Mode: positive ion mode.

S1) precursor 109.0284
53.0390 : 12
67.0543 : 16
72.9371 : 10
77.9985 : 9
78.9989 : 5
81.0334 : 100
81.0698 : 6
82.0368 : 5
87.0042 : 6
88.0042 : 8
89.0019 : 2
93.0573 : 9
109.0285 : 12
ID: The ion is C6H5O2+. Confidence 0.98. Observed at 1.8 min.
Annotated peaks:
109.0285 C6H5O2+ (precursor)
81.0334 C5H5O+ loss of CO
53.0390 C4H5+ loss of C2O2
Candidates, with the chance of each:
1,4-benzoquinone, O=C1C=CC(=O)C=C1 as [M+H]+: 23%
1,2-Benzoquinone, O=C1C=CC=CC1=O as [M+H]+: 18%
5-Hydroxymethyl-2-furancarboxaldehyde, O=Cc1ccc(CO)o1 as [M+H-H2O]+: 10%
Pyrogallol, Oc1cccc(O)c1O as [M+H-H2O]+: 5%
Hydroxyquinol, Oc1ccc(O)c(O)c1 as [M+H-H2O]+: 3%
something else: 41%

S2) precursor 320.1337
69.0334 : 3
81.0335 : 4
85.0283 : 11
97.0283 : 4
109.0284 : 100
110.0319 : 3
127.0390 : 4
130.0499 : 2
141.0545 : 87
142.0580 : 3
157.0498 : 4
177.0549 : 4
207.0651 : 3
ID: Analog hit: [3,4,5-trihydroxy-6-(hydroxymethyl)oxan-2-yl] 3-hydroxy-4,5-dimethoxybenzoate | COc1cc(C(=O)OC2OC(CO)C(O)C(O)C2O)cc(O)c1OC | [M+NH4]+ | delta -58.0055 | -C2H2O2. So [M+NH4]+ of C13H18O8. The link is tentative. Observed at 1.8 min.
Annotated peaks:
141.0545 C7H9O3+
127.0390 C6H7O3+
109.0284 C6H5O2+
85.0283 C4H5O2+
81.0335 C5H5O+
69.0334 C4H5O+

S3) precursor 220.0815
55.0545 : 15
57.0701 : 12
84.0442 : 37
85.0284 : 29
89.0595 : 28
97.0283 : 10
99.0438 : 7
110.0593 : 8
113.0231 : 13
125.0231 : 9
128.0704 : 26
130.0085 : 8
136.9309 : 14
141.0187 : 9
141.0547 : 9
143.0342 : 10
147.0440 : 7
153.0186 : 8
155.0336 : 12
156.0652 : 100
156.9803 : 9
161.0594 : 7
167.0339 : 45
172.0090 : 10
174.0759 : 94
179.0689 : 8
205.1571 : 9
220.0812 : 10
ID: C8H14NO6+; most likely C8H13NO6 as [M+H]+. No structure assigned. Class: Carboxylic acids and derivatives. Confidence 0.95. Observed at 1.8 min.
Annotated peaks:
220.0812 C8H14NO6+ (precursor)
174.0759 C7H12NO4+ loss of CH2O2
167.0339 C8H7O4+ loss of 2 H2O + NH3
156.0652 C7H10NO3+ loss of CH2O2 + H2O
155.0336 C7H7O4+ loss of CH7NO2
153.0186 C7H5O4+ loss of CH9NO2
143.0342 C6H7O4+ loss of C2H7NO2
141.0547 C7H9O3+ loss of CH5NO3
141.0187 C6H5O4+ loss of C2H9NO2
128.0704 C6H10NO2+ loss of C2H4O4
125.0231 C6H5O3+ loss of C2H9NO3
113.0231 C5H5O3+
110.0593 C6H8NO+
99.0438 C5H7O2+
97.0283 C5H5O2+
89.0595 C4H9O2+
85.0284 C4H5O2+
84.0442 C4H6NO+
57.0701 C4H9+
55.0545 C4H7+
Candidates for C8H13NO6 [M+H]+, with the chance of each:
2-(1-carboxyethylamino)pentanedioic acid, CC(NC(CCC(=O)O)C(=O)O)C(=O)O: 19%
something else: 81%

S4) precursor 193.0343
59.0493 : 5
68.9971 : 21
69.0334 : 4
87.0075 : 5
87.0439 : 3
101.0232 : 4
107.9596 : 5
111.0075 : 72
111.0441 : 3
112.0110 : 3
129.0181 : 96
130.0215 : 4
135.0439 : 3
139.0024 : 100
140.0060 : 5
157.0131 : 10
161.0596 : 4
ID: [M+H]+ of Citric acid (C6H8O7); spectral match. C(O)(CC(=O)O)(CC(=O)O)C(=O)O. Belongs to Carboxylic acids and derivatives. Observed at 1.8 min.
Annotated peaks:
157.0131 C6H5O5+ loss of 2 H2O
129.0181 C5H5O4+ loss of CH2O2 + H2O
111.0075 C5H3O3+ loss of CH6O4
87.0075 C3H3O3+
68.9971 C3HO2+

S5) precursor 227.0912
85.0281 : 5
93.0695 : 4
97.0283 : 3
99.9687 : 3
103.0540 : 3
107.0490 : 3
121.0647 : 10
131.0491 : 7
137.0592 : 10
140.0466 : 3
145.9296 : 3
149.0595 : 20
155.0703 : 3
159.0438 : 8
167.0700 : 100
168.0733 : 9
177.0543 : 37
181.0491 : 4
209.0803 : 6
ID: C11H15O5+; most likely C11H14O5 as [M+H]+. No structure assigned. Confidence 0.98. Observed at 1.9 min.
Annotated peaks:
209.0803 C11H13O4+ loss of H2O
177.0543 C10H9O3+ loss of CH6O2
167.0700 C9H11O3+ loss of C2H4O2
159.0438 C10H7O2+ loss of CH8O3
149.0595 C9H9O2+ loss of C2H6O3
137.0592 C8H9O2+ loss of C3H6O3
131.0491 C9H7O+ loss of C2H8O4
121.0647 C8H9O+
85.0281 C4H5O2+

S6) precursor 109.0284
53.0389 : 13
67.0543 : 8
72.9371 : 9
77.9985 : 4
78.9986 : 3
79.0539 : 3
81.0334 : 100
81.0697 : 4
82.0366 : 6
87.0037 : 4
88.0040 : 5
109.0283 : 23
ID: The ion is C6H5O2+. Confidence 1.00. Observed at 2.0 min.
Annotated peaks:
109.0283 C6H5O2+ (precursor)
81.0334 C5H5O+ loss of CO
53.0389 C4H5+ loss of C2O2
Candidates, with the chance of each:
1,4-benzoquinone, O=C1C=CC(=O)C=C1 as [M+H]+: 27%
5-Hydroxymethyl-2-furancarboxaldehyde, O=Cc1ccc(CO)o1 as [M+H-H2O]+: 10%
1,2-Benzoquinone, O=C1C=CC=CC1=O as [M+H]+: 6%
something else: 57%

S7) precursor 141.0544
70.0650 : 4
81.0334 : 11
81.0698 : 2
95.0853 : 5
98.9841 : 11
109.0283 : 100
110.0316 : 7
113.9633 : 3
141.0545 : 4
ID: C7H9O3+; most likely C7H8O3 as [M+H]+. No structure assigned. Confidence 0.93. Observed at 2.0 min.
Annotated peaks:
141.0545 C7H9O3+ (precursor)
109.0283 C6H5O2+ loss of CH4O
81.0334 C5H5O+ loss of C2H4O2
Candidates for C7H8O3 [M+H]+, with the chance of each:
2-Methoxyhydroquinone, COc1cc(O)ccc1O: 27%
3-Methoxycatechol, COc1cccc(O)c1O: 5%
4-methoxybenzene-1,3-diol, COc1ccc(O)cc1O: 5%
2-methoxyresorcinol, COc1c(O)cccc1O: 4%
methyl (2E,4E)-6-oxohexa-2,4-dienoate, COC(=O)C=CC=CC=O: 4%
something else: 55%

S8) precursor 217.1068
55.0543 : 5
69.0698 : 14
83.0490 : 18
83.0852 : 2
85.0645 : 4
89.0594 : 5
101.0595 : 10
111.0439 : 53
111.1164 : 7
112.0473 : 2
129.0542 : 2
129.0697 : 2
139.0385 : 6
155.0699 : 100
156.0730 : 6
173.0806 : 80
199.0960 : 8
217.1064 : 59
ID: The ion is C10H17O5+. Confidence 0.99. Observed at 2.0 min.
Annotated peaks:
217.1064 C10H17O5+ (precursor)
199.0960 C10H15O4+ loss of H2O
173.0806 C8H13O4+ loss of C2H4O
155.0699 C8H11O3+ loss of C2H6O2
139.0385 C7H7O3+ loss of C3H10O2
111.1164 C8H15+
111.0439 C6H7O2+
101.0595 C5H9O2+
89.0594 C4H9O2+
83.0490 C5H7O+
69.0698 C5H9+
55.0543 C4H7+

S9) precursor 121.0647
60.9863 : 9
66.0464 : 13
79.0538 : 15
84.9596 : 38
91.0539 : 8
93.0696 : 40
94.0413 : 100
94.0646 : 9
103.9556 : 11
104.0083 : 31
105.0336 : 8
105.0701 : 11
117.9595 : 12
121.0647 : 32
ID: The ion is C8H9O+. Confidence 1.00. Observed at 2.0 min.
Annotated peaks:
121.0647 C8H9O+ (precursor)
105.0336 C7H5O+ loss of CH4
94.0413 C6H6O+•
93.0696 C7H9+ loss of CO
91.0539 C7H7+ loss of CH2O
79.0538 C6H7+ loss of C2H2O

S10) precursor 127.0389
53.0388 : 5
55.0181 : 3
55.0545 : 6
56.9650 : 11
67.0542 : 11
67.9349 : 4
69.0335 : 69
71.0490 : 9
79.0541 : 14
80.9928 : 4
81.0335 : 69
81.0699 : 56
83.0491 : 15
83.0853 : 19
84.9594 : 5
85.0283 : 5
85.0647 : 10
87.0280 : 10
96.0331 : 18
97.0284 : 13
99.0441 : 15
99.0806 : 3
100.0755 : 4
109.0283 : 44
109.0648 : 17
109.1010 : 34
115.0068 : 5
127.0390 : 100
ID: The ion is C6H7O3+. Confidence 0.99. Observed at 2.0 min.
Annotated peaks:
127.0390 C6H7O3+ (precursor)
109.0283 C6H5O2+ loss of H2O
99.0441 C5H7O2+ loss of CO
97.0284 C5H5O2+ loss of CH2O
85.0283 C4H5O2+ loss of C2H2O
83.0491 C5H7O+ loss of CO2
81.0335 C5H5O+ loss of CH2O2
71.0490 C4H7O+ loss of C2O2
69.0335 C4H5O+ loss of C2H2O2
55.0545 C4H7+ loss of C2O3
55.0181 C3H3O+ loss of C3H4O2
53.0388 C4H5+ loss of C2H2O3

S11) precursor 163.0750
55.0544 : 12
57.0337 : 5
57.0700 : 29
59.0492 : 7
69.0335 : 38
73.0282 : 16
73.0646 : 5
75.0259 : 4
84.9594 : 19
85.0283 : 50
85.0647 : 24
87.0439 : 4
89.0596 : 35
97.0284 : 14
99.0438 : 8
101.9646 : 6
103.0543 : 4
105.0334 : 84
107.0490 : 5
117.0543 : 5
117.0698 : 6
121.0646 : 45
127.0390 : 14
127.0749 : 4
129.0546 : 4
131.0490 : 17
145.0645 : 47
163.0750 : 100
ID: The ion is C10H11O2+. May be an in-source fragment. Confidence 1.00. Observed at 2.0 min.
Annotated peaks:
163.0750 C10H11O2+ (precursor)
145.0645 C10H9O+ loss of H2O
131.0490 C9H7O+ loss of CH4O
121.0646 C8H9O+ loss of C2H2O
117.0698 C9H9+ loss of CH2O2
107.0490 C7H7O+ loss of C3H4O
105.0334 C7H5O+ loss of C3H6O
103.0543 C8H7+ loss of C2H4O2
99.0438 C5H7O2+ loss of C5H4
97.0284 C5H5O2+ loss of C5H6
87.0439 C4H7O2+ loss of C6H4
85.0283 C4H5O2+ loss of C6H6
73.0282 C3H5O2+ loss of C7H6
69.0335 C4H5O+ loss of C6H6O
59.0492 C3H7O+
57.0337 C3H5O+
55.0544 C4H7+

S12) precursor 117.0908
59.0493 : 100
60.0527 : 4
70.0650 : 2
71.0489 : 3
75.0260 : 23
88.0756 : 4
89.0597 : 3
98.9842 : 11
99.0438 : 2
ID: The ion is C6H13O2+. Confidence 0.99. Observed at 2.0 min.
Annotated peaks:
59.0493 C3H7O+ loss of C3H6O

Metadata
The study covers: Bacteria, Fungi
Mass spectrometer: Q Exactive Plus
Material: wood shavings extract
Extract: 50% methanol soak
Method: reverse phase LC-MS/MS, Q Exactive Plus
Dataset: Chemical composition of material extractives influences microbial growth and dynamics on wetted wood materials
